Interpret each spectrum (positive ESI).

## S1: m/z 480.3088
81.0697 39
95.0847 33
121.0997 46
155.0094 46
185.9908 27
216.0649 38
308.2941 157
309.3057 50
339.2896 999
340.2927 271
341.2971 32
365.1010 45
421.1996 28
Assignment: lysophosphatidylethanolamine; LPE 18:1; C23H46NO7P; [M+H]+. It comes off at 6.6 min.
Assigned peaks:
155.0094 C3H8O5P+
308.2941 C20H38NO+
339.2896 C21H39O3+

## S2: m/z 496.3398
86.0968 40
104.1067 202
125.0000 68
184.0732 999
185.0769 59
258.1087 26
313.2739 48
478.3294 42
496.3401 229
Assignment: Level 3: LPC 16:0 | C24H50NO7P | [M+H]+. It comes off at 6.5 min.
Assigned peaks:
86.0968 C5H12N+
104.1067 C5H14NO+
125.0000 C2H6O4P+
184.0732 C5H15NO4P+
313.2739 C19H37O3+
478.3294 C24H49NO6P+ loss of H2O
496.3401 precursor

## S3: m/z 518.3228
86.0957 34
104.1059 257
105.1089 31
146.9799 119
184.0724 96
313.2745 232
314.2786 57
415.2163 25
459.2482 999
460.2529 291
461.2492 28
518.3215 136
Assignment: [M+Na]+ of LPC 16:0, C24H50NO7P. It comes off at 6.5 min.
Assigned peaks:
104.1059 C5H14NO+
459.2482 C21H41NaO7P+ loss of C3H9N
518.3215 precursor

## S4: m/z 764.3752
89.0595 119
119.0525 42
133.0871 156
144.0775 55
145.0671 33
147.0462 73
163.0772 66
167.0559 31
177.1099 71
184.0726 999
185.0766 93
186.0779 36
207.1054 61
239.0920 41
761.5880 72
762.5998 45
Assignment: Unassigned. It comes off at 9.6 min.

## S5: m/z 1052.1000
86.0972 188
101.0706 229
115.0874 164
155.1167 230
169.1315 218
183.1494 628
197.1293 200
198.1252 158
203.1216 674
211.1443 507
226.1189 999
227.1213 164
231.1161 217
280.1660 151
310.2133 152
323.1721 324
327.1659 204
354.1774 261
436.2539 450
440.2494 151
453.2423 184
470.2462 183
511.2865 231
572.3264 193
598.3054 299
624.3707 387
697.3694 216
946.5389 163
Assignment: Unknown. It comes off at 5.2 min.

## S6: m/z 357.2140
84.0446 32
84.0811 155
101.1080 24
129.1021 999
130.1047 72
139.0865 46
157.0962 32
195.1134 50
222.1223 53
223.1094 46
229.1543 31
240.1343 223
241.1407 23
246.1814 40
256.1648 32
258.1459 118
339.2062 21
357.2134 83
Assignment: The ion is C16H29N4O5+. It comes off at 0.7 min.
Structure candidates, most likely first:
Glu-Lys-Val, CC(C)C(NC(=O)C(CCCCN)NC(=O)C(N)CCC(=O)O)C(=O)O as [M+H-H2O]+, p=17%
CC(C)C(NC(=O)C(CCCCN)NC(=O)C1CCC(=O)N1)C(=O)O as [M+H]+ (in silico), p=11%
other, p=72%
Assigned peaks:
84.0811 C5H10N+
129.1021 C6H13N2O+
139.0865 C7H11N2O+
195.1134 C10H15N2O2+
240.1343 C11H18N3O3+
357.2134 precursor

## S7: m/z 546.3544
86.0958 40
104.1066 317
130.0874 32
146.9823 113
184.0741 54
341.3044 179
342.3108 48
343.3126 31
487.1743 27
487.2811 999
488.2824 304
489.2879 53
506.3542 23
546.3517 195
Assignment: Lipid LPC 18:0 (C26H54NO7P, [M+Na]+), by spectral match. (lysophosphatidylcholine). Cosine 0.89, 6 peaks. It comes off at 7.2 min.
Assigned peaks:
86.0958 C5H12N+
104.1066 C5H14NO+
146.9823 C2H5NaO4P+
341.3044 C21H41O3+
546.3517 precursor

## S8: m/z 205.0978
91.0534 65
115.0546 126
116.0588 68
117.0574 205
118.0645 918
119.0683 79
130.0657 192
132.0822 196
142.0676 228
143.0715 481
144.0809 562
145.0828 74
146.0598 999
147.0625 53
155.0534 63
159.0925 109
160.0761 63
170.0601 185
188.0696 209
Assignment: Level 2: Tryptophan | C11H12N2O2 | [M+H]+ | [nH]1cc(CC(N)C(=O)O)c2ccccc12. Class: Organoheterocyclic compounds / Indoles and derivatives. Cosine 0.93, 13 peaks. It comes off at 0.9 min.
Assigned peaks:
91.0534 C7H7+
115.0546 C9H7+ loss of C2H6N2O2
117.0574 C8H7N+•
118.0645 C8H8N+ (piece *c1c[nH]c2ccccc12)
130.0657 C9H8N+ indolylmethyl (quinolinium)
144.0809 C10H10N+ loss of CH3NO2
146.0598 C9H8NO+ loss of C2H5NO
159.0925 C10H11N2+ tryptophan immonium
170.0601 C11H8NO+ loss of H2O + NH3
188.0696 C11H10NO2+ loss of NH3

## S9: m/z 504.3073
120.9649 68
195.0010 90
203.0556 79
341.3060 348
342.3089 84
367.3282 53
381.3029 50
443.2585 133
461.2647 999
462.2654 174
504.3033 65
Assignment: LPE 18:0, C23H48NO7P, [M+Na]+ (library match). The spectrum gives chain length, not branching or attachment site. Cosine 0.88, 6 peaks. It comes off at 7.1 min.
Assigned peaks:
461.2647 C21H43NaO7P+ loss of C2H5N
504.3033 precursor

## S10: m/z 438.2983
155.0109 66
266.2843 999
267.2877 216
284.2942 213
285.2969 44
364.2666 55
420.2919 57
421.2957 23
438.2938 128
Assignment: Ion C21H45NO6P+, likely [M+H]+ of C21H44NO6P; structure open. Likely class: Glycerophospholipids. It comes off at 6.6 min.
Assigned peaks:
155.0109 C3H8O5P+
266.2843 C18H36N+
284.2942 C18H38NO+
438.2938 precursor

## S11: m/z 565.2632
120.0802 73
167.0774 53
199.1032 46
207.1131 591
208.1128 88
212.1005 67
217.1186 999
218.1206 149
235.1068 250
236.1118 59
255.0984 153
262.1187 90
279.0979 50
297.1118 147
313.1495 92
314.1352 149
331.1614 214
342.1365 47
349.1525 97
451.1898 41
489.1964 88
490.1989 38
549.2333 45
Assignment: Ion C25H37N6O9+, likely [M+H]+ of C25H36N6O9; structure open. Likely class: Polypeptides. It comes off at 2.4 min.
Structure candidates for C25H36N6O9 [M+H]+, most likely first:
CC(O)C(NC(=O)C1CCCN1C(=O)C(CC(N)=O)NC(=O)C(Cc1ccccc1)NC(=O)C(N)CO)C(=O)O (in silico), p=20%
other, p=80%
Assigned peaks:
120.0802 C8H10N+
199.1032 C4H15N4O5+
207.1131 C11H15N2O2+
208.1128 C15H14N+
235.1068 C12H15N2O3+
255.0984 C12H11N6O+
262.1187 C13H16N3O3+
297.1118 C18H17O4+
314.1352 C13H20N3O6+
331.1614 C13H23N4O6+
489.1964 C23H29N4O8+ loss of C2H8N2O

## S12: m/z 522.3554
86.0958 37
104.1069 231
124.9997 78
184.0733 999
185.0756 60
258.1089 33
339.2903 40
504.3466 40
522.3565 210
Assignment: Level 3: LPC 18:1 | C26H52NO7P | [M+H]+. It comes off at 6.7 min.
Assigned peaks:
104.1069 C5H14NO+
124.9997 C2H6O4P+
184.0733 C5H15NO4P+
522.3565 precursor

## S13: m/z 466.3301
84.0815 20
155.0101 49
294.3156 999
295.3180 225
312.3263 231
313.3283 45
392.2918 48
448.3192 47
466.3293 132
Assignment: Ion C23H49NO6P+, likely [M+H]+ of C23H48NO6P; structure open. Likely class: Glycerophospholipids. It comes off at 7.3 min.
Structure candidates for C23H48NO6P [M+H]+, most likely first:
CCCCCCCCC=CCCCCCCCCNCCOP(=O)(O)OCC(O)CO (in silico), p=9%
other, p=91%
Assigned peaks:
155.0101 C3H8O5P+
294.3156 C20H40N+
312.3263 C20H42NO+
392.2918 C20H43NO4P+ loss of C3H6O2
448.3192 C23H47NO5P+ loss of H2O
466.3293 precursor

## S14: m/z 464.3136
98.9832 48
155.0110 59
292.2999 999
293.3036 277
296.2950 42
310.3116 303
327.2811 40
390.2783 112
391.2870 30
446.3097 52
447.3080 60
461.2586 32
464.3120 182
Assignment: Ion C23H47NO6P+, likely [M+H]+ of C23H46NO6P; structure open. It comes off at 6.8 min.
Structure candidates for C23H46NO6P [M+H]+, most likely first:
CCCCCC=CCC=CCCCCCCCCNCCOP(=O)(O)OCC(O)CO (in silico), p=14%
other, p=86%
Assigned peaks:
98.9832 H4O4P+
155.0110 C3H8O5P+
292.2999 C20H38N+
296.2950 C19H38NO+
464.3120 precursor

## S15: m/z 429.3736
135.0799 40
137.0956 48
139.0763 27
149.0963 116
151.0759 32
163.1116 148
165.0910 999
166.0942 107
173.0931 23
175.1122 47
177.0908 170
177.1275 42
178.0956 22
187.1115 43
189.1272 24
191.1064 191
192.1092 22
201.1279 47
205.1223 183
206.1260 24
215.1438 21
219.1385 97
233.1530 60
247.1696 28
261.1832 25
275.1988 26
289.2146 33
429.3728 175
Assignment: The ion is C29H49O2+. Likely class: Prenol lipids. It comes off at 10.2 min.
Assigned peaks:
137.0956 C9H13O+
149.0963 C10H13O+
163.1116 C11H15O+
165.0910 C10H13O2+
175.1122 C12H15O+
177.0908 C11H13O2+
177.1275 C12H17O+
187.1115 C13H15O+
191.1064 C12H15O2+
201.1279 C14H17O+
205.1223 C13H17O2+
219.1385 C14H19O2+
233.1530 C15H21O2+
429.3728 precursor

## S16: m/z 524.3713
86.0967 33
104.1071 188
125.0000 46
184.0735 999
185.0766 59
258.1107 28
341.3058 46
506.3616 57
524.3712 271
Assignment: Fragments are those of a lysophosphatidylcholine. Mass fits LPC 18:0, C26H54NO7P, as [M+H]+. It comes off at 7.1 min.
Assigned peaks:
104.1071 C5H14NO+
125.0000 C2H6O4P+
184.0735 C5H15NO4P+
524.3712 precursor

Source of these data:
Source: Homo sapiens
Instrument: maXis
Study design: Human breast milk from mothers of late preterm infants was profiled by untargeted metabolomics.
Preparation in this study: Milk extracted with ethanol; C18 reversed-phase UPLC on a Bruker maXis Impact, positive mode LC-MS/MS.
Material: breast milk
Extract: ethanol
Clinical group: healthy
Method: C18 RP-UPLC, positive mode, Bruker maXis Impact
